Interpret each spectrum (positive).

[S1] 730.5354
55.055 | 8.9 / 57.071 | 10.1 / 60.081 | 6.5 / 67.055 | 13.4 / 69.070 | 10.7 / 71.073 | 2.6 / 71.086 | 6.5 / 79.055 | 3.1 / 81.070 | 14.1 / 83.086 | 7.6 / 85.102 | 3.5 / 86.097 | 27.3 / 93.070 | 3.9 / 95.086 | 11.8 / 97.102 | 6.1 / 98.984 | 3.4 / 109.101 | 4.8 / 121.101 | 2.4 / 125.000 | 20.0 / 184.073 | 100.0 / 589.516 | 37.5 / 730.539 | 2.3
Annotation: Ion formula C40H77NO8P+; adduct and structure open. Observed at 226 s.
Peak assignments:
  730.539 = C40H77NO8P+ (precursor)
  184.073 = C5H15NO4P+
  125.000 = C2H6O4P+
  109.101 = C8H13+
  97.102 = C7H13+
  95.086 = C7H11+
  86.097 = C5H12N+
  83.086 = C6H11+
  81.070 = C6H9+
  71.086 = C5H11+
  69.070 = C5H9+
  67.055 = C5H7+
  60.081 = C3H10N+
  57.071 = C4H9+
  55.055 = C4H7+

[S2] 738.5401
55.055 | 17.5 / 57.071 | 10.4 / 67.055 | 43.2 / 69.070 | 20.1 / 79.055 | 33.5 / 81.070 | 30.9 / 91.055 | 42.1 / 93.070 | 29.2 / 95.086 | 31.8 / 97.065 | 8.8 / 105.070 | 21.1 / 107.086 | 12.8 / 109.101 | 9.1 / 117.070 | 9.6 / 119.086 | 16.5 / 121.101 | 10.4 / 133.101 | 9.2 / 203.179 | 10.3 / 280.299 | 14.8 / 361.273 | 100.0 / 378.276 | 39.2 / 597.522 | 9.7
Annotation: Ion formula C42H77NO7P+; adduct and structure open. Class: Glycerophospholipids. Observed at 228 s.
Peak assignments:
  378.276 = C19H41NO4P+
  361.273 = C23H37O3+
  280.299 = C19H38N+
  203.179 = C15H23+
  133.101 = C10H13+
  121.101 = C9H13+
  119.086 = C9H11+
  117.070 = C9H9+
  109.101 = C8H13+
  107.086 = C8H11+
  105.070 = C8H9+
  97.065 = C6H9O+
  95.086 = C7H11+
  93.070 = C7H9+
  91.055 = C7H7+
  81.070 = C6H9+
  79.055 = C6H7+
  69.070 = C5H9+
  67.055 = C5H7+
  57.071 = C4H9+
  55.055 = C4H7+

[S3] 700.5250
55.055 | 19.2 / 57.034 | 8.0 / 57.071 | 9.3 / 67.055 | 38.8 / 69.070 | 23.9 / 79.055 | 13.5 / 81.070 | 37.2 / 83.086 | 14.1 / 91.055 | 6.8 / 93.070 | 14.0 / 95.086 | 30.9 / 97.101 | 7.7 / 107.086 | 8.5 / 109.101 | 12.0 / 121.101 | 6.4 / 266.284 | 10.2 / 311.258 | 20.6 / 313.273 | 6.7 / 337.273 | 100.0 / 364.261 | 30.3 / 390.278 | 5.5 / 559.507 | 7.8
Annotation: C39H75NO7P+; most likely C39H74NO7P as [M+H]+. No structure assigned. Observed at 235 s.
Peak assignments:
  559.507 = C37H67O3+
  390.278 = C20H41NO4P+
  364.261 = C18H39NO4P+
  337.273 = C21H37O3+
  313.273 = C19H37O3+
  311.258 = C19H35O3+
  266.284 = C18H36N+
  121.101 = C9H13+
  109.101 = C8H13+
  107.086 = C8H11+
  97.101 = C7H13+
  95.086 = C7H11+
  93.070 = C7H9+
  91.055 = C7H7+
  83.086 = C6H11+
  81.070 = C6H9+
  79.055 = C6H7+
  69.070 = C5H9+
  67.055 = C5H7+
  57.071 = C4H9+
  57.034 = C3H5O+
  55.055 = C4H7+

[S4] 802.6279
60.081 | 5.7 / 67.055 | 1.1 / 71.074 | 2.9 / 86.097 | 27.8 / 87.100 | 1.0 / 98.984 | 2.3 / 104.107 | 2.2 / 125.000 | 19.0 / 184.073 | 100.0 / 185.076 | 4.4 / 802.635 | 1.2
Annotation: Lipid: PC 37:1 (C45H88NO8P, [M+H]+). Observed at 245 s.
Peak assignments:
  802.635 = C45H89NO8P+ (precursor)
  184.073 = C5H15NO4P+
  125.000 = C2H6O4P+
  86.097 = C5H12N+
  60.081 = C3H10N+

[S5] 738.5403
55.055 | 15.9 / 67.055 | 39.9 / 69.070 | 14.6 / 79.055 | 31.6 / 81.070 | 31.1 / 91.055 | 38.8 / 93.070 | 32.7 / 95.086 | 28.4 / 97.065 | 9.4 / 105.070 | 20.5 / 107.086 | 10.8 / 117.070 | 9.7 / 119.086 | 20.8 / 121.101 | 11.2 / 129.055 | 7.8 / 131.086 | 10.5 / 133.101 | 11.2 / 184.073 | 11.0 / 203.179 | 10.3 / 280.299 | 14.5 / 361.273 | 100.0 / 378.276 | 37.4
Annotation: Ion formula C42H77NO7P+; adduct and structure open. Observed at 250 s.
Peak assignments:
  378.276 = C19H41NO4P+
  361.273 = C23H37O3+
  280.299 = C19H38N+
  203.179 = C15H23+
  184.073 = C5H15NO4P+
  133.101 = C10H13+
  131.086 = C10H11+
  129.055 = C6H9O3+
  121.101 = C9H13+
  119.086 = C9H11+
  117.070 = C9H9+
  107.086 = C8H11+
  105.070 = C8H9+
  97.065 = C6H9O+
  95.086 = C7H11+
  93.070 = C7H9+
  91.055 = C7H7+
  81.070 = C6H9+
  79.055 = C6H7+
  69.070 = C5H9+
  67.055 = C5H7+
  55.055 = C4H7+

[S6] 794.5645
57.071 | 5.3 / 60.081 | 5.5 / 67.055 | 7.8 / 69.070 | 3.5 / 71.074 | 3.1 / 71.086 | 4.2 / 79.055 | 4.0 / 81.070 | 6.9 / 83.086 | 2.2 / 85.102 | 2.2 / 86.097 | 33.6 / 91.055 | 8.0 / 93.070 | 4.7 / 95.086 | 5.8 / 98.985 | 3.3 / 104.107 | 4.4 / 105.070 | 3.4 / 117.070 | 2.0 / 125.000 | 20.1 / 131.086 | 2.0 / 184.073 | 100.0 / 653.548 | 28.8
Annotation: Ion formula C45H81NO8P+; adduct and structure open. Class: Glycerophospholipids. Observed at 250 s.
Peak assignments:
  184.073 = C5H15NO4P+
  125.000 = C2H6O4P+
  104.107 = C5H14NO+
  95.086 = C7H11+
  93.070 = C7H9+
  91.055 = C7H7+
  86.097 = C5H12N+
  81.070 = C6H9+
  79.055 = C6H7+
  71.086 = C5H11+
  67.055 = C5H7+
  60.081 = C3H10N+
  57.071 = C4H9+

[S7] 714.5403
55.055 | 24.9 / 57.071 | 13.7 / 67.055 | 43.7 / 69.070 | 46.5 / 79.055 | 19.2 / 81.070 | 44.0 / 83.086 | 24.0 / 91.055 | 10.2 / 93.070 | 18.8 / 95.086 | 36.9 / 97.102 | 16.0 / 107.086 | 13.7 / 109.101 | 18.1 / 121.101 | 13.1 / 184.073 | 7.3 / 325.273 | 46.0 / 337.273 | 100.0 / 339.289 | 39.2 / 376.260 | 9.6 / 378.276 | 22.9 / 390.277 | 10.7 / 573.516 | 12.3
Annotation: Ion formula C40H77NO7P+; adduct and structure open. Observed at 256 s.
Peak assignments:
  390.277 = C20H41NO4P+
  378.276 = C19H41NO4P+
  376.260 = C19H39NO4P+
  339.289 = C21H39O3+
  337.273 = C21H37O3+
  184.073 = C5H15NO4P+
  121.101 = C9H13+
  109.101 = C8H13+
  107.086 = C8H11+
  97.102 = C7H13+
  95.086 = C7H11+
  93.070 = C7H9+
  91.055 = C7H7+
  83.086 = C6H11+
  81.070 = C6H9+
  79.055 = C6H7+
  69.070 = C5H9+
  67.055 = C5H7+
  57.071 = C4H9+
  55.055 = C4H7+

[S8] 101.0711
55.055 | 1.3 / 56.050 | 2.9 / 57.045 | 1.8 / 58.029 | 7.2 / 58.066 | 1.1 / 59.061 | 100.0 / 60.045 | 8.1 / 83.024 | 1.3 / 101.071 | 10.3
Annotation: Ion formula C4H9N2O+; adduct and structure open. Observed at 314 s.
Peak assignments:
  101.071 = C4H9N2O+ (precursor)
  60.045 = C2H6NO+
  59.061 = C2H7N2+
  58.029 = C2H4NO+

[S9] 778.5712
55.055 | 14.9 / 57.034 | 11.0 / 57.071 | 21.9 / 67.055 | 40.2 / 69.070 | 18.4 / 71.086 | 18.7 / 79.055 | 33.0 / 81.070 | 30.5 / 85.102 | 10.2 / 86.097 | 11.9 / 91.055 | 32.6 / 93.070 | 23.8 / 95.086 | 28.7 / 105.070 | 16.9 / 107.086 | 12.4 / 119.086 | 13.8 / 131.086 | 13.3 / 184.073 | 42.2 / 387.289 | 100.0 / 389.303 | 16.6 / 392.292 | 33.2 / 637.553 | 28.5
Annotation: Ion formula C45H81NO7P+; adduct and structure open. Observed at 328 s.
Peak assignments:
  392.292 = C20H43NO4P+
  387.289 = C25H39O3+
  184.073 = C5H15NO4P+
  131.086 = C10H11+
  119.086 = C9H11+
  107.086 = C8H11+
  105.070 = C8H9+
  95.086 = C7H11+
  93.070 = C7H9+
  91.055 = C7H7+
  86.097 = C5H12N+
  85.102 = C6H13+
  81.070 = C6H9+
  79.055 = C6H7+
  71.086 = C5H11+
  69.070 = C5H9+
  67.055 = C5H7+
  57.071 = C4H9+
  57.034 = C3H5O+
  55.055 = C4H7+

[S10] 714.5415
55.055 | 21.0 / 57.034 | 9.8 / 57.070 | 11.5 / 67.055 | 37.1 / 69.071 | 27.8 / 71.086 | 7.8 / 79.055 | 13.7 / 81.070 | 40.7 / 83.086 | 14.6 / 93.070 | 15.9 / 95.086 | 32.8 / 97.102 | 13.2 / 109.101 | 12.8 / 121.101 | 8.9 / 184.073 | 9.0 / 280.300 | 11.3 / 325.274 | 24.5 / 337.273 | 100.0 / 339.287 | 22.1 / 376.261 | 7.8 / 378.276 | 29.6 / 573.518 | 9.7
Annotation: Ion formula C40H77NO7P+; adduct and structure open. Observed at 331 s.
Peak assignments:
  378.276 = C19H41NO4P+
  376.261 = C19H39NO4P+
  337.273 = C21H37O3+
  325.274 = C20H37O3+
  280.300 = C19H38N+
  184.073 = C5H15NO4P+
  121.101 = C9H13+
  109.101 = C8H13+
  97.102 = C7H13+
  95.086 = C7H11+
  93.070 = C7H9+
  83.086 = C6H11+
  81.070 = C6H9+
  79.055 = C6H7+
  71.086 = C5H11+
  69.071 = C5H9+
  67.055 = C5H7+
  57.070 = C4H9+
  57.034 = C3H5O+
  55.055 = C4H7+

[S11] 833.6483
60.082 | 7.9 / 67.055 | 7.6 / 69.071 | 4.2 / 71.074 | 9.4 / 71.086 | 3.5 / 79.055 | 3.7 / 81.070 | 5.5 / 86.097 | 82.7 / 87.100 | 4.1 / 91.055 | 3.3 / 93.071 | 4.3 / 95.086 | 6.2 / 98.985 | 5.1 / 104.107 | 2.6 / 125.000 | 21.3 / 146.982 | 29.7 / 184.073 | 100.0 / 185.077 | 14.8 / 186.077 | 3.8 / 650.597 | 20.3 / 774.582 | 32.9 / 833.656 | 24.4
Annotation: Ion formula C47H91N2NaO6P+; adduct and structure open. Observed at 337 s.
Peak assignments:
  833.656 = C47H91N2NaO6P+ (precursor)
  774.582 = C44H82NNaO6P+
  146.982 = C2H5NaO4P+
  95.086 = C7H11+
  93.071 = C7H9+
  86.097 = C5H12N+
  81.070 = C6H9+
  69.071 = C5H9+
  67.055 = C5H7+
  60.082 = C3H10N+

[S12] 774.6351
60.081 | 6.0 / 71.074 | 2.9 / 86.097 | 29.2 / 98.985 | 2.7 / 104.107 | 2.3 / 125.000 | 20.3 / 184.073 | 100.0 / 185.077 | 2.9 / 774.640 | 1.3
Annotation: ether phosphatidylcholine; PC O-36:1; C44H88NO7P; [M+H]+. Observed at 338 s.
Peak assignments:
  774.640 = C44H89NO7P+ (precursor)
  184.073 = C5H15NO4P+
  125.000 = C2H6O4P+
  86.097 = C5H12N+
  60.081 = C3H10N+

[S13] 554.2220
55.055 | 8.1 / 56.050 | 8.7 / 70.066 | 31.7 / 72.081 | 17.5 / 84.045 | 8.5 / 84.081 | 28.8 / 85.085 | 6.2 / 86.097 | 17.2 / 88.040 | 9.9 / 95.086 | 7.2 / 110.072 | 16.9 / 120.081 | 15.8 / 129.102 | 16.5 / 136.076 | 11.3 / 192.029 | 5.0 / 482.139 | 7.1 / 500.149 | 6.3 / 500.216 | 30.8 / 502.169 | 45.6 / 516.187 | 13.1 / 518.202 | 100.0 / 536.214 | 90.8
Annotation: The ion is best explained as C26H36NO12+. Observed at 355 s.
Peak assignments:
  536.214 = C26H34NO11+
  518.202 = C26H32NO10+
  502.169 = C25H28NO10+
  500.216 = C23H34NO11+
  192.029 = C9H6NO4+
  136.076 = C8H10NO+
  120.081 = C8H10N+
  95.086 = C7H11+
  88.040 = C3H6NO2+
  86.097 = C5H12N+
  84.081 = C5H10N+
  84.045 = C4H6NO+
  72.081 = C4H10N+
  70.066 = C4H8N+
  56.050 = C3H6N+
  55.055 = C4H7+

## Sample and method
Sample origin: Golden Syrian hamster
Mass spectrometer: Q Exactive Plus
Study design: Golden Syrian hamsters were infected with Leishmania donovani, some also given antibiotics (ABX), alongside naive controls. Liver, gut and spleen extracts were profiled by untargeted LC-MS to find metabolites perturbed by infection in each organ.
Preparation in this study: Tissue homogenized in water, then 50% methanol; pellet extracted with dichloromethane:methanol 3:1; extracts combined. Thermo Vanquish UHPLC, Kinetex C8 column, Q Exactive Plus, positive mode MS/MS.
This injection: method: C8 column, positive mode, Q Exactive Plus; treatment: no antibiotics; health: infected with Leishmania donovani; material: spleen
Dataset: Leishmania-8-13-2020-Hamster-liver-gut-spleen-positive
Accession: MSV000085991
